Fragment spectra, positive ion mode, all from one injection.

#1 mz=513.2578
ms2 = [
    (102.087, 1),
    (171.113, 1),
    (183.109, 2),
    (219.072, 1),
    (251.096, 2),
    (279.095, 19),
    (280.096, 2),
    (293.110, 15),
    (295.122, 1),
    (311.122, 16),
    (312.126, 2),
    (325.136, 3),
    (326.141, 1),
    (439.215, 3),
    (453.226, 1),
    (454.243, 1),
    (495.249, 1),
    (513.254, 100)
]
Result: C21H38N4NaO9+; most likely C21H38N4O9 as [M+Na]+. No structure assigned. Likely class: Fatty Acyls. Retention time: 2.1 min.
Chance of each structure for C21H38N4O9 [M+Na]+: 18% COC(=O)C(O)(CC(=O)NCCCCCN(O)C(C)=O)CC(=O)NCCCCCN(O)C(C)=O (in silico); 82% not listed

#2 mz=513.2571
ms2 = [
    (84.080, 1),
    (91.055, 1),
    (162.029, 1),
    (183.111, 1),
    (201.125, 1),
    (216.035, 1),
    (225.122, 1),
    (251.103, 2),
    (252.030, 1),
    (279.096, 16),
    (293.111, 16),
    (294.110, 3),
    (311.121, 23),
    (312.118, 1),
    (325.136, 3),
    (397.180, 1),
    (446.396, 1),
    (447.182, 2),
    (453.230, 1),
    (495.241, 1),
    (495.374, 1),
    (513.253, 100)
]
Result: C21H38N4NaO9+; most likely C21H38N4O9 as [M+Na]+. No structure assigned. Retention time: 2.1 min.
Chance of each structure for C21H38N4O9 [M+Na]+: 18% COC(=O)C(O)(CC(=O)NCCCCCN(O)C(C)=O)CC(=O)NCCCCCN(O)C(C)=O (in silico); 82% not listed
Annotated peaks: 84.080 C5H10N+; 91.055 C7H7+; 216.035 C4H10NO9+; 453.230 C19H34N4NaO7+ (C2H4O2 lost); 495.241 C21H36N4NaO8+ (H2O lost); 513.253 C21H38N4NaO9+ precursor

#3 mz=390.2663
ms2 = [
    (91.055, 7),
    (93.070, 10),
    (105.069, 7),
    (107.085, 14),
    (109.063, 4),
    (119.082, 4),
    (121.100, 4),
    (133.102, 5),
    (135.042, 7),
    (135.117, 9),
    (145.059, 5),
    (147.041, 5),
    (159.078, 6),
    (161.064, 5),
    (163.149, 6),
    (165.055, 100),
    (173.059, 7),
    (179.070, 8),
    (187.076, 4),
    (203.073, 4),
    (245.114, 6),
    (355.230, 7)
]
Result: C23H36NO4+; most likely C23H32O4 as [M+NH4]+. No structure assigned. Retention time: 3.9 min.
Annotated peaks: 91.055 C7H7+; 93.070 C7H9+; 105.069 C8H9+; 107.085 C8H11+; 109.063 C7H9O+; 121.100 C9H13+; 133.102 C10H13+; 135.117 C10H15+; 163.149 C12H19+; 165.055 C9H9O3+; 173.059 C11H9O2+; 179.070 C10H11O3+; 187.076 C12H11O2+; 355.230 C23H31O3+ (H2O + NH3 lost)

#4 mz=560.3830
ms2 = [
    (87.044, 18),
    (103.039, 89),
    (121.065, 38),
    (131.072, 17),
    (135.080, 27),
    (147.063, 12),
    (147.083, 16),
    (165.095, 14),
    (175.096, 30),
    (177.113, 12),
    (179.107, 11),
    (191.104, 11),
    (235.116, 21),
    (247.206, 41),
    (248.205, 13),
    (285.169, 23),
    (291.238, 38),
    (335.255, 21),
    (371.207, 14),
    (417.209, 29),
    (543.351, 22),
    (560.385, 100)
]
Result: Ion formula C29H54NO9+; adduct and structure open. Retention time: 4.1 min.
Annotated peaks: 87.044 C4H7O2+; 103.039 C4H7O3+; 121.065 C8H9O+; 135.080 C9H11O+; 175.096 C8H15O4+; 177.113 C8H17O4+; 179.107 C11H15O2+; 235.116 C10H19O6+; 247.206 C17H27O+; 285.169 C15H25O5+; 335.255 C21H35O3+; 371.207 C19H31O7+; 417.209 C20H33O9+; 543.351 C29H51O9+ (NH3 lost); 560.385 C29H54NO9+ precursor

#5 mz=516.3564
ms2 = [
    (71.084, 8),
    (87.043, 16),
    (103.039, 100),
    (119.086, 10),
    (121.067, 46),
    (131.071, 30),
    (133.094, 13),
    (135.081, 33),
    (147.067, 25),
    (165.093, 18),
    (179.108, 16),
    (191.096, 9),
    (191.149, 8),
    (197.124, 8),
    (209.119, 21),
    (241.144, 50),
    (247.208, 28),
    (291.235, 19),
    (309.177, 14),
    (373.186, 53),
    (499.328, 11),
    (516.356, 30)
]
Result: Ion formula C27H50NO8+; adduct and structure open. Retention time: 4.1 min.
Annotated peaks: 71.084 C5H11+; 87.043 C4H7O2+; 103.039 C4H7O3+; 119.086 C9H11+; 131.071 C6H11O3+; 135.081 C9H11O+; 147.067 C6H11O4+; 179.108 C11H15O2+; 241.144 C13H21O4+; 247.208 C17H27O+; 373.186 C18H29O8+; 499.328 C27H47O8+ (NH3 lost); 516.356 C27H50NO8+ precursor

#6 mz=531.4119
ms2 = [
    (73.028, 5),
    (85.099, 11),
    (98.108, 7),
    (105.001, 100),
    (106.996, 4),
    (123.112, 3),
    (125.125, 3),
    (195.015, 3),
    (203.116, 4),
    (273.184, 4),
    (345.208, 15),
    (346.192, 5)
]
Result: C30H59O5S+; most likely C30H58O5S as [M+H]+. No structure assigned. Retention time: 5.8 min.
Chance of each structure for C30H58O5S [M+H]+: 30% Didodecyl 3,3'-sulphinylbispropionate, CCCCCCCCCCCCOC(=O)CC[S+]([O-])CCC(=O)OCCCCCCCCCCCC; 4% CCCCCCCCCCCCOC(=O)CCSCCC(=O)OCCCCCCC(O)CCCCC; 3% CCCCCCCCCCCCOC(=O)CCSCC(O)C(=O)OCCCCCCCCCCCC; 3% CCCCCCCCCCCCOC(=O)CCSCCC(=O)OCCCCCCCCCCCCO (in silico); 60% not listed
Annotated peaks: 73.028 C3H5O2+; 85.099 C6H13+; 105.001 C3H5O2S+; 273.184 C18H25O2+; 345.208 C18H33O4S+

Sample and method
Mass spectrometer: Maxis II HD Bruker q-TOF
Preparation in this study: Pooled pure compounds per plate column, analysed by LC-ESI-MS/MS on a Maxis II HD Bruker q-TOF in positive mode with one LC method.
This injection: run type: standard; material: 3-(2-hydroxy-4-methoxy-6-methylphenoxy)-5-methylbenzene-1,2-diol
Data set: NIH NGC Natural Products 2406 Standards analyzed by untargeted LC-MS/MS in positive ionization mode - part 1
Keywords: Natural Products, NIH, Standards, Spectral libraries, Pure compounds
